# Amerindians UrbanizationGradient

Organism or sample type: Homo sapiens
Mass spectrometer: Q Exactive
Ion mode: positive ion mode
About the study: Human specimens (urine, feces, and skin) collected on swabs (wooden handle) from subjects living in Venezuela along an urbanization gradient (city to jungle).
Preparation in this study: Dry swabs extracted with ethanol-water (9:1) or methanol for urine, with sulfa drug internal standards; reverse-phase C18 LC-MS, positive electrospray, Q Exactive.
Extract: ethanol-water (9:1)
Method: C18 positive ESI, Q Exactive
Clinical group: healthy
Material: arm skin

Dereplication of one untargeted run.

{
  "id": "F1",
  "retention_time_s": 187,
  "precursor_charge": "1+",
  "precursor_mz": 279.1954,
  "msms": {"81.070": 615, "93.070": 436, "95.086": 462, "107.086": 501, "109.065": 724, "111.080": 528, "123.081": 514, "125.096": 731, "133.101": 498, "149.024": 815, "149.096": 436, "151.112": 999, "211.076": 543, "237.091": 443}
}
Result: Composition C17H27O3+; not identified further. Estimated probability 1.00.
Peak formulas, by exact mass: 151.112 C10H15O+ (loss of C7H12O2); 149.096 C10H13O+ (loss of C7H14O2); 133.101 C10H13+ (loss of C7H14O3); 125.096 C8H13O+ (loss of C9H14O2); 123.081 C8H11O+ (loss of C9H16O2); 111.080 C7H11O+ (loss of C10H16O2); 109.065 C7H9O+ (loss of C10H18O2); 107.086 C8H11+ (loss of C9H16O3); 95.086 C7H11+ (loss of C10H16O3); 93.070 C7H9+ (loss of C10H18O3); 81.070 C6H9+ (loss of C11H18O3)

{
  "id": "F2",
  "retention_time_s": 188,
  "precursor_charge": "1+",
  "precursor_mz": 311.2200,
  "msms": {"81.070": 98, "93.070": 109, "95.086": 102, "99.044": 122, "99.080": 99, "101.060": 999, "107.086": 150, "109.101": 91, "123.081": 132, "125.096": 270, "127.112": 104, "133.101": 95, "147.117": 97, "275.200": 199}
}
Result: Composition C18H31O4+; not identified further. Estimated probability 0.99.
Peak formulas, by exact mass: 275.200 C18H27O2+ (loss of 2 H2O); 147.117 C11H15+ (loss of C7H16O4); 133.101 C10H13+ (loss of C8H18O4); 127.112 C8H15O+ (loss of C10H16O3); 125.096 C8H13O+ (loss of C10H18O3); 123.081 C8H11O+ (loss of C10H20O3); 109.101 C8H13+; 107.086 C8H11+; 101.060 C5H9O2+; 99.080 C6H11O+; 99.044 C5H7O2+; 95.086 C7H11+; 93.070 C7H9+; 81.070 C6H9+

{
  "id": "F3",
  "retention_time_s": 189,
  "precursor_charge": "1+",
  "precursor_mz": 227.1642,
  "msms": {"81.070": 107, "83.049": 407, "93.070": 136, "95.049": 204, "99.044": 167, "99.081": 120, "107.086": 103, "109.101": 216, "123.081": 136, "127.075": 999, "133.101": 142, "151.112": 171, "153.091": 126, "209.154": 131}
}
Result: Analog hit: 7-methylidene-10-oxo-4-propan-2-ylundec-5-enoic acid | C=C(C=CC(CCC(=O)O)C(C)C)CCC(C)=O | [M+H]+ | delta -26.0157 | -C2H2. Likely C13H22O3, observed as [M+H]+. The link is tentative.
Peak formulas, by exact mass: 209.154 C13H21O2+ (loss of H2O); 153.091 C9H13O2+ (loss of C4H10O); 151.112 C10H15O+ (loss of C3H8O2); 133.101 C10H13+ (loss of C3H10O3); 127.075 C7H11O2+ (loss of C6H12O); 123.081 C8H11O+ (loss of C5H12O2); 109.101 C8H13+ (loss of C5H10O3); 107.086 C8H11+ (loss of C5H12O3); 99.044 C5H7O2+ (loss of C8H16O); 95.049 C6H7O+ (loss of C7H16O2); 93.070 C7H9+ (loss of C6H14O3); 83.049 C5H7O+ (loss of C8H16O2); 81.070 C6H9+ (loss of C7H14O3)

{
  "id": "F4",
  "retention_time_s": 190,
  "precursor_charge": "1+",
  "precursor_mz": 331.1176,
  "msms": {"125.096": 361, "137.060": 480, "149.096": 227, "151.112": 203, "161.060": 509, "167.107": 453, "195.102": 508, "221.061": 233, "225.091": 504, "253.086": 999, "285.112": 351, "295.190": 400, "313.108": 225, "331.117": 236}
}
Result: C18H19O6+; most likely C18H18O6 as [M+H]+. No structure assigned. Estimated probability 0.95.
Structure candidates for C18H18O6 [M+H]+, most likely first: Ficusal, COc1cc(C2Oc3c(OC)cc(C=O)cc3C2CO)ccc1O (0.37); COc1cc(O)cc(C2Oc3c(OC)cc(C=O)cc3C2CO)c1 (0.04); 3,4-bis(4-hydroxy-3-methoxyphenyl)oxolan-2-one, COc1cc(C2COC(=O)C2c2ccc(O)c(OC)c2)ccc1O (0.03); something else (0.56)
Peak formulas, by exact mass: 331.117 precursor; 313.108 C18H17O5+ (loss of H2O); 285.112 C17H17O4+ (loss of CH2O2); 253.086 C16H13O3+ (loss of C2H6O3); 225.091 C15H13O2+ (loss of C3H6O4); 221.061 C15H9O2+ (loss of C3H10O4); 195.102 C11H15O3+ (loss of C7H4O3); 167.107 C10H15O2+ (loss of C8H4O4); 161.060 C10H9O2+ (loss of C8H10O4); 151.112 C10H15O+ (loss of C8H4O5); 149.096 C10H13O+ (loss of C8H6O5); 137.060 C8H9O2+ (loss of C10H10O4); 125.096 C8H13O+

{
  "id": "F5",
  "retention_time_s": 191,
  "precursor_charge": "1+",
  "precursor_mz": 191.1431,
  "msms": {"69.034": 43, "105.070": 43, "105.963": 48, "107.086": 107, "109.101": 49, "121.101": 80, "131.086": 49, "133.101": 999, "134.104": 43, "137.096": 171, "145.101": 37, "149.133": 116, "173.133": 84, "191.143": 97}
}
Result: Composition C13H19O+; not identified further. Estimated probability 1.00.
Structure candidates, most likely first: CC1=CC(=O)CC(C)(C)C1C=CC(C)O as [M+H-H2O]+ (0.05); 4-(2,6,6-Trimethylcyclohexa-1,3-dienyl)but-3-en-2-one, CC(=O)C=CC1=C(C)C=CCC1(C)C as [M+H]+ (0.05); CC(=O)C=CC1C(C)=CCC(O)C1(C)C as [M+H-H2O]+ (0.04); Megastigmatrienone, C=CC=CC1C(C)=CC(=O)CC1(C)C as [M+H]+ (0.03); something else (0.83)
Peak formulas, by exact mass: 191.143 precursor; 173.133 C13H17+ (loss of H2O); 149.133 C11H17+ (loss of C2H2O); 137.096 C9H13O+ (loss of C4H6); 133.101 C10H13+ (loss of C3H6O); 131.086 C10H11+ (loss of C3H8O); 109.101 C8H13+ (loss of C5H6O); 107.086 C8H11+ (loss of C5H8O); 105.070 C8H9+ (loss of C5H10O); 69.034 C4H5O+ (loss of C9H14)

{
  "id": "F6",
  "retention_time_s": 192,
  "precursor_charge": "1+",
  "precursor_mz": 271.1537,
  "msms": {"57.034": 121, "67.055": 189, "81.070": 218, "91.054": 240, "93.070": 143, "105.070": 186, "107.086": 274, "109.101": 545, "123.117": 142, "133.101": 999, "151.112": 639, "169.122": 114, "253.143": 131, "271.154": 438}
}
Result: Composition C14H23O5+; not identified further. Estimated probability 0.99.
Peak formulas, by exact mass: 271.154 precursor; 253.143 C14H21O4+ (loss of H2O); 169.122 C10H17O2+ (loss of C4H6O3); 151.112 C10H15O+ (loss of C4H8O4); 133.101 C10H13+ (loss of C4H10O5); 123.117 C9H15+ (loss of C5H8O5); 109.101 C8H13+ (loss of C6H10O5); 107.086 C8H11+ (loss of C6H12O5); 105.070 C8H9+ (loss of C6H14O5); 93.070 C7H9+ (loss of C7H14O5); 91.054 C7H7+ (loss of C7H16O5); 81.070 C6H9+ (loss of C8H14O5); 67.055 C5H7+; 57.034 C3H5O+

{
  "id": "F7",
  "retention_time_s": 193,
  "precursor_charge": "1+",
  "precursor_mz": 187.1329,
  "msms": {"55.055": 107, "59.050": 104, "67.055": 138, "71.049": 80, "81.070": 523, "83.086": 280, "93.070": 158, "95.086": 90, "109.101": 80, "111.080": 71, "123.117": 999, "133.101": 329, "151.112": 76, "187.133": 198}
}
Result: C10H19O3+; most likely C10H18O3 as [M+H]+. No structure assigned. Estimated probability 0.96.
Peak formulas, by exact mass: 187.133 precursor; 151.112 C10H15O+ (loss of 2 H2O); 133.101 C10H13+ (loss of 3 H2O); 123.117 C9H15+ (loss of CH2O2 + H2O); 111.080 C7H11O+ (loss of C3H8O2); 109.101 C8H13+ (loss of C2H6O3); 95.086 C7H11+ (loss of C3H8O3); 93.070 C7H9+ (loss of C3H10O3); 83.086 C6H11+ (loss of C4H8O3); 81.070 C6H9+ (loss of C4H10O3); 71.049 C4H7O+ (loss of C6H12O2); 67.055 C5H7+ (loss of C5H12O3); 59.050 C3H7O+ (loss of C7H12O2); 55.055 C4H7+ (loss of C6H12O3)

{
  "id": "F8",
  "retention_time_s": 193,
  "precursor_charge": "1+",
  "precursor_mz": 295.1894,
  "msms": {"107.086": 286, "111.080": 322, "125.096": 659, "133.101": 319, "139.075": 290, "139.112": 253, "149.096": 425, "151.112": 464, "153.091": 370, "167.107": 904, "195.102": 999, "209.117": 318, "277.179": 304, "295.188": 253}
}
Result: Composition C17H27O4+; not identified further. Estimated probability 0.99.
Peak formulas, by exact mass: 295.188 precursor; 277.179 C17H25O3+ (loss of H2O); 209.117 C12H17O3+ (loss of C5H10O); 195.102 C11H15O3+ (loss of C6H12O); 167.107 C10H15O2+ (loss of C7H12O2); 153.091 C9H13O2+ (loss of C8H14O2); 151.112 C10H15O+ (loss of C7H12O3); 149.096 C10H13O+ (loss of C7H14O3); 139.112 C9H15O+ (loss of C8H12O3); 139.075 C8H11O2+ (loss of C9H16O2); 133.101 C10H13+ (loss of C7H14O4); 125.096 C8H13O+ (loss of C9H14O3); 111.080 C7H11O+ (loss of C10H16O3); 107.086 C8H11+ (loss of C9H16O4)

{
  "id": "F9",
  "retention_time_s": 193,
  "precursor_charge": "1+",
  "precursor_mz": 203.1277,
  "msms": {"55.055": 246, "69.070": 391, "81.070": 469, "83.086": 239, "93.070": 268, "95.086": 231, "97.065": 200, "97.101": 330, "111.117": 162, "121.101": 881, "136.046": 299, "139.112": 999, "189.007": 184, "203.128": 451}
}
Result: C10H19O4+; most likely C10H18O4 as [M+H]+. No structure assigned. Class: Fatty Acyls. Estimated probability 0.94.
Structure candidates for C10H18O4 [M+H]+, most likely first: Sebacic acid, O=C(O)CCCCCCCCC(=O)O (0.49); something else (0.51)
Peak formulas, by exact mass: 203.128 precursor; 139.112 C9H15O+ (loss of CH2O2 + H2O); 111.117 C8H15+ (loss of C2H4O4); 97.101 C7H13+ (loss of C3H6O4); 97.065 C6H9O+ (loss of C4H10O3); 95.086 C7H11+ (loss of C3H8O4); 93.070 C7H9+ (loss of C3H10O4); 83.086 C6H11+ (loss of C4H8O4); 81.070 C6H9+ (loss of C4H10O4); 69.070 C5H9+ (loss of C5H10O4); 55.055 C4H7+ (loss of C6H12O4)

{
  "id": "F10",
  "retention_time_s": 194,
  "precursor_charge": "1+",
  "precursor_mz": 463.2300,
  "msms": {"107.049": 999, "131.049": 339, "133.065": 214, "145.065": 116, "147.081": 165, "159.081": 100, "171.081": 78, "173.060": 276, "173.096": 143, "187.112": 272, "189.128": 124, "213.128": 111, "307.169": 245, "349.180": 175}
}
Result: 2-[1,7-bis(4-hydroxyphenyl)heptan-3-yloxy]-6-(hydroxymethyl)oxane-3,4,5-triol, C25H34O8, [M+H]+, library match (level 2). SMILES OCC1OC(OC(CCCCc2ccc(O)cc2)CCc2ccc(O)cc2)C(O)C(O)C1O A positional isomer or stereoisomer could give the same spectrum. Class: Phenylpropanoids and polyketides / Diarylheptanoids.
Peak formulas, by exact mass: 349.180 C23H25O3+ (loss of C2H10O5); 213.128 C15H17O+; 189.128 C13H17O+; 187.112 C13H15O+; 173.096 C12H13O+; 173.060 C11H9O2+; 171.081 C12H11O+; 159.081 C11H11O+; 147.081 C10H11O+; 145.065 C10H9O+; 133.065 C9H9O+; 131.049 C9H7O+; 107.049 C7H7O+

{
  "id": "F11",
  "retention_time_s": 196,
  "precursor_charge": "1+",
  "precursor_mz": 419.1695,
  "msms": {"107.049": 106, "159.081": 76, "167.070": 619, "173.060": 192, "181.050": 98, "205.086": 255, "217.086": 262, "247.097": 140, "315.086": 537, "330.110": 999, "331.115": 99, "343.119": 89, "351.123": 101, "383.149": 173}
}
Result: Level 3: C22H26O8 | [M+H]+ | syringaresinol or isomer | COc1cc(C2OCC3C(c4cc(OC)c(O)c(OC)c4)OCC23)cc(OC)c1O. Compound class: Furanoid lignans.
Peak formulas, by exact mass: 351.123 C21H19O5+ (loss of CH8O3); 343.119 C19H19O6+ (loss of C3H8O2); 330.110 C18H18O6+•; 315.086 C17H15O6+ (loss of C5H12O2); 247.097 C14H15O4+ (loss of C8H12O4); 217.086 C13H13O3+; 205.086 C12H13O3+; 181.050 C9H9O4+; 173.060 C11H9O2+; 167.070 C9H11O3+; 107.049 C7H7O+

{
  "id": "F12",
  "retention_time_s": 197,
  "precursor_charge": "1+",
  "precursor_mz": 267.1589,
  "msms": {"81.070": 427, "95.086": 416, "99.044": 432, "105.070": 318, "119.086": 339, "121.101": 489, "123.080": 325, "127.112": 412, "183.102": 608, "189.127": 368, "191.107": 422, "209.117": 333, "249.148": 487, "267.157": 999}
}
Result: Unknown.

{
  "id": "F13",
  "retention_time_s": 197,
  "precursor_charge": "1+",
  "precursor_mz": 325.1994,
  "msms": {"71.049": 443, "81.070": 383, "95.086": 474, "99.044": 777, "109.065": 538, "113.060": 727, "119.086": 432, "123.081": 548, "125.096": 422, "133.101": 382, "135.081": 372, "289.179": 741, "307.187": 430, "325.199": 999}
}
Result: Composition C18H29O5+; not identified further. Estimated probability 1.00.
Peak formulas, by exact mass: 325.199 precursor; 289.179 C18H25O3+ (loss of 2 H2O); 135.081 C9H11O+ (loss of C9H18O4); 133.101 C10H13+ (loss of C8H16O5); 125.096 C8H13O+; 123.081 C8H11O+; 119.086 C9H11+; 113.060 C6H9O2+; 109.065 C7H9O+; 99.044 C5H7O2+; 95.086 C7H11+; 81.070 C6H9+; 71.049 C4H7O+

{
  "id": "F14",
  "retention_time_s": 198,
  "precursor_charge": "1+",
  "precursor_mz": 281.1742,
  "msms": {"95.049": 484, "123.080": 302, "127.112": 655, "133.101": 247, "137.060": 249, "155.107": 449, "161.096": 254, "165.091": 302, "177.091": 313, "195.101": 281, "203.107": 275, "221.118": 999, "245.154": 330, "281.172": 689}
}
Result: Not annotated.

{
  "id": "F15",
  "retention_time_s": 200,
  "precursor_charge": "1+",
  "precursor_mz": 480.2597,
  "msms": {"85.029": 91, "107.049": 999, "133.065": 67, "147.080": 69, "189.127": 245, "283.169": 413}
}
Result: [M+NH4]+, C25H34O8, OCC1OC(OC(CCCCc2ccc(O)cc2)CCc2ccc(O)cc2)C(O)C(O)C1O, 2-[1,7-bis(4-hydroxyphenyl)heptan-3-yloxy]-6-(hydroxymethyl)oxane-3,4,5-triol [level 2] No standard was run, so an isomer is possible. Belongs to Diarylheptanoids.
Peak formulas, by exact mass: 283.169 C19H23O2+ (loss of C6H15NO6); 189.127 C13H17O+; 147.080 C10H11O+; 133.065 C9H9O+; 107.049 C7H7O+; 85.029 C4H5O2+

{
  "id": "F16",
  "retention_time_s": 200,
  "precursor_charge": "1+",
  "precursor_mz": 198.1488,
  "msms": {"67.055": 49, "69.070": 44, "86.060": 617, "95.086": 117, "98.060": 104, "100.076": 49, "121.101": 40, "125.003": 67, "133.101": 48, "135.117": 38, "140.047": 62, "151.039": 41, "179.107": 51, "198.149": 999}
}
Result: Composition C11H20NO2+; not identified further. Estimated probability 0.99.
Peak formulas, by exact mass: 198.149 precursor; 135.117 C10H15+ (loss of CH5NO2); 133.101 C10H13+ (loss of CH7NO2); 100.076 C5H10NO+ (loss of C6H10O); 98.060 C5H8NO+ (loss of C6H12O); 95.086 C7H11+ (loss of C4H9NO2); 86.060 C4H8NO+ (loss of C7H12O); 69.070 C5H9+ (loss of C6H11NO2); 67.055 C5H7+ (loss of C6H13NO2)

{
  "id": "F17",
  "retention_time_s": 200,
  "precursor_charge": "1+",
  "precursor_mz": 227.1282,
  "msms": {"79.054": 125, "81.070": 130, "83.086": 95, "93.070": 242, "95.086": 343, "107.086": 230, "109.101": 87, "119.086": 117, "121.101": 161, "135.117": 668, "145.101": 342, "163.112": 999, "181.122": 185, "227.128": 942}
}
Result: Composition C12H19O4+; not identified further. Estimated probability 1.00.
Peak formulas, by exact mass: 227.128 precursor; 181.122 C11H17O2+ (loss of CH2O2); 163.112 C11H15O+ (loss of CH2O2 + H2O); 145.101 C11H13+ (loss of CH6O4); 135.117 C10H15+ (loss of C2H4O4); 119.086 C9H11+ (loss of C3H8O4); 109.101 C8H13+ (loss of C4H6O4); 107.086 C8H11+ (loss of C4H8O4); 95.086 C7H11+ (loss of C5H8O4); 93.070 C7H9+ (loss of C5H10O4); 83.086 C6H11+ (loss of C6H8O4); 81.070 C6H9+ (loss of C6H10O4); 79.054 C6H7+ (loss of C6H12O4)

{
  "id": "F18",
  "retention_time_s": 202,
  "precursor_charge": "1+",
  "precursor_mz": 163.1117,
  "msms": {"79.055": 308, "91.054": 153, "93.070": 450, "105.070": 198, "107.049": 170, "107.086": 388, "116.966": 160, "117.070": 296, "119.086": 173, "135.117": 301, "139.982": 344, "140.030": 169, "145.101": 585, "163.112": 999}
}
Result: Composition C11H15O+; not identified further. Estimated probability 1.00.
Peak formulas, by exact mass: 163.112 precursor; 145.101 C11H13+ (loss of H2O); 135.117 C10H15+ (loss of CO); 119.086 C9H11+ (loss of C2H4O); 117.070 C9H9+ (loss of C2H6O); 107.086 C8H11+ (loss of C3H4O); 107.049 C7H7O+ (loss of C4H8); 105.070 C8H9+ (loss of C3H6O); 93.070 C7H9+ (loss of C4H6O); 91.054 C7H7+ (loss of C4H8O); 79.055 C6H7+ (loss of C5H8O)

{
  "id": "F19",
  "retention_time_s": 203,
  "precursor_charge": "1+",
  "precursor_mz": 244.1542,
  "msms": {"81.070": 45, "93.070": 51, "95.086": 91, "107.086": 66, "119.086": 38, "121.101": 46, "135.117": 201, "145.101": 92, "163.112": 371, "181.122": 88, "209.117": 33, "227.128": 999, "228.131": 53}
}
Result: Composition C12H22NO4+; not identified further. Estimated probability 1.00.
Peak formulas, by exact mass: 227.128 C12H19O4+ (loss of NH3); 181.122 C11H17O2+ (loss of CH5NO2); 163.112 C11H15O+ (loss of CH7NO3); 145.101 C11H13+ (loss of CH9NO4); 135.117 C10H15+ (loss of C2H7NO4); 107.086 C8H11+ (loss of C4H11NO4); 95.086 C7H11+ (loss of C5H11NO4); 93.070 C7H9+ (loss of C5H13NO4); 81.070 C6H9+ (loss of C6H13NO4)

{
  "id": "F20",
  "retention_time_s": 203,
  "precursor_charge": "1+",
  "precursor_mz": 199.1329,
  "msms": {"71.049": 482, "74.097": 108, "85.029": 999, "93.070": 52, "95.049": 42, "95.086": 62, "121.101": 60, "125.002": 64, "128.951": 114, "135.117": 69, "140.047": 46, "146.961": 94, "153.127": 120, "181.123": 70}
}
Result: Composition C11H19O3+; not identified further. Estimated probability 1.00.
Peak formulas, by exact mass: 181.123 C11H17O2+ (loss of H2O); 153.127 C10H17O+ (loss of CH2O2); 135.117 C10H15+ (loss of CH2O2 + H2O); 95.086 C7H11+ (loss of C4H8O3); 95.049 C6H7O+ (loss of C5H12O2); 93.070 C7H9+ (loss of C4H10O3); 85.029 C4H5O2+ (loss of C7H14O); 71.049 C4H7O+ (loss of C7H12O2)

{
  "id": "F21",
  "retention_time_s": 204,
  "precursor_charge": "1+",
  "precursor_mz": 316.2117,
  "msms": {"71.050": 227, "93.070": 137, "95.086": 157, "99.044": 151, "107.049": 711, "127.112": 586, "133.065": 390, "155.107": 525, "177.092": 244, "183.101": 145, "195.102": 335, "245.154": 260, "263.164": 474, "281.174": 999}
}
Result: C16H30NO5+; most likely C16H26O5 as [M+NH4]+. No structure assigned. Estimated probability 0.99.
Peak formulas, by exact mass: 281.174 C16H25O4+ (loss of H2O + NH3); 263.164 C16H23O3+ (loss of 2 H2O + NH3); 245.154 C16H21O2+ (loss of H9NO3); 183.101 C10H15O3+ (loss of C6H15NO2); 155.107 C9H15O2+ (loss of C7H15NO3); 133.065 C9H9O+ (loss of C7H21NO4); 127.112 C8H15O+ (loss of C8H15NO4); 107.049 C7H7O+; 99.044 C5H7O2+; 95.086 C7H11+; 93.070 C7H9+; 71.050 C4H7O+

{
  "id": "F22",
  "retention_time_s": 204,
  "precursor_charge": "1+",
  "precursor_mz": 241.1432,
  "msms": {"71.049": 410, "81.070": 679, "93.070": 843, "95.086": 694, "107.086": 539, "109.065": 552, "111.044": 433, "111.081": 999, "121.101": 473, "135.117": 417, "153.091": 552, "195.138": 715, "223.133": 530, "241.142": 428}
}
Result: C13H21O4+; most likely C13H20O4 as [M+H]+. No structure assigned. Estimated probability 0.82.
Structure candidates for C13H20O4 [M+H]+, most likely first: bis(prop-2-enyl) heptanedioate, C=CCOC(=O)CCCCCC(=O)OCC=C (0.06); bis(pent-2-enyl) propanedioate, CCC=CCOC(=O)CC(=O)OCC=CCC (0.04); 9-acetyloxynona-2,7-dienyl acetate, CC(=O)OCC=CCCCC=CCOC(C)=O (0.04); something else (0.86)
Peak formulas, by exact mass: 241.142 precursor; 223.133 C13H19O3+ (loss of H2O); 195.138 C12H19O2+ (loss of CH2O2); 153.091 C9H13O2+ (loss of C4H8O2); 135.117 C10H15+ (loss of C3H6O4); 111.081 C7H11O+ (loss of C6H10O3); 111.044 C6H7O2+ (loss of C7H14O2); 109.065 C7H9O+ (loss of C6H12O3); 107.086 C8H11+ (loss of C5H10O4); 95.086 C7H11+ (loss of C6H10O4); 93.070 C7H9+ (loss of C6H12O4); 81.070 C6H9+ (loss of C7H12O4); 71.049 C4H7O+ (loss of C9H14O3)

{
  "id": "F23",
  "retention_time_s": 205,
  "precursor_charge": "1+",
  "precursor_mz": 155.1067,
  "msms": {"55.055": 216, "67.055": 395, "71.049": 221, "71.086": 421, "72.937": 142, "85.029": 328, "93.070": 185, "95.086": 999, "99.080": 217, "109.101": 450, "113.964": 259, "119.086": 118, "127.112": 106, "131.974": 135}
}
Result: Composition C9H15O2+; not identified further. Estimated probability 1.00.
Peak formulas, by exact mass: 127.112 C8H15O+ (loss of CO); 119.086 C9H11+ (loss of 2 H2O); 109.101 C8H13+ (loss of CH2O2); 99.080 C6H11O+ (loss of C3H4O); 95.086 C7H11+ (loss of C2H4O2); 93.070 C7H9+ (loss of C2H6O2); 85.029 C4H5O2+ (loss of C5H10); 71.086 C5H11+ (loss of C4H4O2); 71.049 C4H7O+ (loss of C5H8O); 67.055 C5H7+ (loss of C4H8O2); 55.055 C4H7+ (loss of C5H8O2)

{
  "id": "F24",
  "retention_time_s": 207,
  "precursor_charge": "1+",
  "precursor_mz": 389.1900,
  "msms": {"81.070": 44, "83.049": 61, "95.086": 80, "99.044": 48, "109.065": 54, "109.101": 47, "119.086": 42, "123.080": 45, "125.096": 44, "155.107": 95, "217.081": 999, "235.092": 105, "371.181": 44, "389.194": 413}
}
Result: Not annotated.

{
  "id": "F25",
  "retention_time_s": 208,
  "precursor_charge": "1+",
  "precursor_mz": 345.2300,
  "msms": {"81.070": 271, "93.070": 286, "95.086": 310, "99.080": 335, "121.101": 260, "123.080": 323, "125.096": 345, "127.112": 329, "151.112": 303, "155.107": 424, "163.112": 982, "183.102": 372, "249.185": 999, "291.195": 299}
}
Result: Composition C18H33O6+; not identified further. Estimated probability 0.94.
Peak formulas, by exact mass: 291.195 C18H27O3+ (loss of 3 H2O); 249.185 C16H25O2+ (loss of C2H8O4); 183.102 C10H15O3+ (loss of C8H18O3); 163.112 C11H15O+ (loss of C7H18O5); 155.107 C9H15O2+ (loss of C9H18O4); 151.112 C10H15O+ (loss of C8H18O5); 127.112 C8H15O+; 125.096 C8H13O+; 123.080 C8H11O+; 99.080 C6H11O+; 95.086 C7H11+; 93.070 C7H9+; 81.070 C6H9+

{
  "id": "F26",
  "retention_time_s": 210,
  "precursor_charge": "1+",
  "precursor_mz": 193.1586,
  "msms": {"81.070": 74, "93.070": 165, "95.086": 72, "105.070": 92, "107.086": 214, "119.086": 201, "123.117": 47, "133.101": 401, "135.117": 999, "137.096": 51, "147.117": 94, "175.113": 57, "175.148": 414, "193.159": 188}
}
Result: C13H21O+; most likely C13H20O as [M+H]+. No structure assigned. Estimated probability 0.79.
Structure candidates for C13H20O [M+H]+, most likely first: Ionone, CC(=O)C=CC1C(C)=CCCC1(C)C (0.10); 1-(3-methyl-6-prop-1-en-2-ylcyclohex-2-en-1-yl)propan-2-one, C=C(C)C1CCC(C)=CC1CC(C)=O (0.05); pseudoionone, CC(=O)C=CC=C(C)CCC=C(C)C (0.04); something else (0.81)
Peak formulas, by exact mass: 193.159 precursor; 175.148 C13H19+ (loss of H2O); 147.117 C11H15+ (loss of C2H6O); 137.096 C9H13O+ (loss of C4H8); 135.117 C10H15+ (loss of C3H6O); 133.101 C10H13+ (loss of C3H8O); 123.117 C9H15+ (loss of C4H6O); 119.086 C9H11+ (loss of C4H10O); 107.086 C8H11+ (loss of C5H10O); 105.070 C8H9+ (loss of C5H12O); 95.086 C7H11+ (loss of C6H10O); 93.070 C7H9+ (loss of C6H12O); 81.070 C6H9+ (loss of C7H12O)

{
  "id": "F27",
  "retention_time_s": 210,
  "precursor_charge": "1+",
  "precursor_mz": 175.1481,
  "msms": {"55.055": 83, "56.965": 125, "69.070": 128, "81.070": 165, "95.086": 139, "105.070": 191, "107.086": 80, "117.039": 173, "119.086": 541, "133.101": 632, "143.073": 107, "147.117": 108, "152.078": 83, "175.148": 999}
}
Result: Composition C13H19+; not identified further. Estimated probability 1.00.
Peak formulas, by exact mass: 175.148 precursor; 147.117 C11H15+ (loss of C2H4); 133.101 C10H13+ (loss of C3H6); 119.086 C9H11+ (loss of C4H8); 107.086 C8H11+ (loss of C5H8); 105.070 C8H9+ (loss of C5H10); 95.086 C7H11+ (loss of C6H8); 81.070 C6H9+ (loss of C7H10); 69.070 C5H9+ (loss of C8H10); 55.055 C4H7+ (loss of C9H12)

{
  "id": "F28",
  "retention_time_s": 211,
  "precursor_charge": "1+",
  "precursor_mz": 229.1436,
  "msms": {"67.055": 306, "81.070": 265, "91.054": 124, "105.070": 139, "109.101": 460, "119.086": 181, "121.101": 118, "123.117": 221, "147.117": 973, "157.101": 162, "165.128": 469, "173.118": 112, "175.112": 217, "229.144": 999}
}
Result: [M+H]+ of C12H20O4. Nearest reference: FA 12:2;O2; the fit is partial. Class: fatty acid.
Peak formulas, by exact mass: 229.144 precursor; 175.112 C12H15O+ (loss of 3 H2O); 165.128 C11H17O+ (loss of CH2O2 + H2O); 157.101 C12H13+ (loss of H8O4); 147.117 C11H15+ (loss of CH6O4); 123.117 C9H15+ (loss of C3H6O4); 119.086 C9H11+ (loss of C3H10O4); 109.101 C8H13+ (loss of C4H8O4); 105.070 C8H9+ (loss of C4H12O4); 91.054 C7H7+ (loss of C5H14O4); 81.070 C6H9+ (loss of C6H12O4); 67.055 C5H7+ (loss of C7H14O4)

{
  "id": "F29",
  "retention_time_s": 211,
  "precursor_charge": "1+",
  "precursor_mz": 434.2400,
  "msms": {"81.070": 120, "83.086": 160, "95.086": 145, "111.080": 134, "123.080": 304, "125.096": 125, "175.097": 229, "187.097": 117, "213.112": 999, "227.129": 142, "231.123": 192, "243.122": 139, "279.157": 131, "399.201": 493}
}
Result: C20H36NO9+; most likely C20H32O9 as [M+NH4]+. No structure assigned. Estimated probability 0.98.
Peak formulas, by exact mass: 399.201 C20H31O8+ (loss of H2O + NH3); 243.122 C12H19O5+ (loss of C8H17NO4); 231.123 C11H19O5+; 227.129 C12H19O4+; 213.112 C11H17O4+; 187.097 C9H15O4+; 175.097 C8H15O4+; 125.096 C8H13O+; 123.080 C8H11O+; 111.080 C7H11O+; 95.086 C7H11+; 83.086 C6H11+; 81.070 C6H9+

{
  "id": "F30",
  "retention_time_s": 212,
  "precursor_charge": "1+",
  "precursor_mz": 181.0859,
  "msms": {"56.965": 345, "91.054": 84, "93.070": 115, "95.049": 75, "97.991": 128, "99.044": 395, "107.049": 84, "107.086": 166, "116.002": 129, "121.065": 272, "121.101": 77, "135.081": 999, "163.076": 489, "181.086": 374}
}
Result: Composition C10H13O3+; not identified further. Estimated probability 1.00.
Peak formulas, by exact mass: 181.086 precursor; 163.076 C10H11O2+ (loss of H2O); 135.081 C9H11O+ (loss of CH2O2); 121.065 C8H9O+ (loss of C2H4O2); 107.086 C8H11+ (loss of C2H2O3); 107.049 C7H7O+ (loss of C3H6O2); 99.044 C5H7O2+ (loss of C5H6O); 95.049 C6H7O+ (loss of C4H6O2); 93.070 C7H9+ (loss of C3H4O3); 91.054 C7H7+ (loss of C3H6O3)

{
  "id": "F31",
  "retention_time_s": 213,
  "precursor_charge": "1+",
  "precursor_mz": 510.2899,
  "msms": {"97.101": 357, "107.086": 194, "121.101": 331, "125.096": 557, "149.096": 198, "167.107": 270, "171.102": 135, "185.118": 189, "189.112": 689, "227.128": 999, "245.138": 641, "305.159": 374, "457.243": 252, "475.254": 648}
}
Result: C23H44NO11+; most likely C23H40O11 as [M+NH4]+. No structure assigned. Estimated probability 1.00.
Peak formulas, by exact mass: 475.254 C23H39O10+ (loss of H2O + NH3); 457.243 C23H37O9+ (loss of 2 H2O + NH3); 305.159 C14H25O7+; 245.138 C12H21O5+; 227.128 C12H19O4+; 189.112 C9H17O4+; 185.118 C10H17O3+; 171.102 C9H15O3+; 167.107 C10H15O2+; 149.096 C10H13O+; 125.096 C8H13O+; 107.086 C8H11+; 97.101 C7H13+

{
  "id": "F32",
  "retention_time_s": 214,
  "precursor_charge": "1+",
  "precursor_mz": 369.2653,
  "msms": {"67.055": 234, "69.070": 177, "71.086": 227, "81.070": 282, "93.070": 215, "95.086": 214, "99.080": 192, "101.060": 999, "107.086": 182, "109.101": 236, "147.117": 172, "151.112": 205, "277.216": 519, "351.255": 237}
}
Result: Unassigned.

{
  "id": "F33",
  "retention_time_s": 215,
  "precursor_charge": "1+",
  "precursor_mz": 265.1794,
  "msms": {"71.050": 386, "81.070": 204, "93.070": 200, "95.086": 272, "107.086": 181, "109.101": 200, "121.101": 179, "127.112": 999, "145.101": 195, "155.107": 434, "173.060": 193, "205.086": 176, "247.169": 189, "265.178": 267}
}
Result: Composition C16H25O3+; not identified further. Estimated probability 0.98.
Peak formulas, by exact mass: 265.178 precursor; 247.169 C16H23O2+ (loss of H2O); 155.107 C9H15O2+ (loss of C7H10O); 145.101 C11H13+ (loss of C5H12O3); 127.112 C8H15O+ (loss of C8H10O2); 109.101 C8H13+ (loss of C8H12O3); 107.086 C8H11+ (loss of C8H14O3); 95.086 C7H11+ (loss of C9H14O3); 93.070 C7H9+ (loss of C9H16O3); 81.070 C6H9+ (loss of C10H16O3); 71.050 C4H7O+ (loss of C12H18O2)
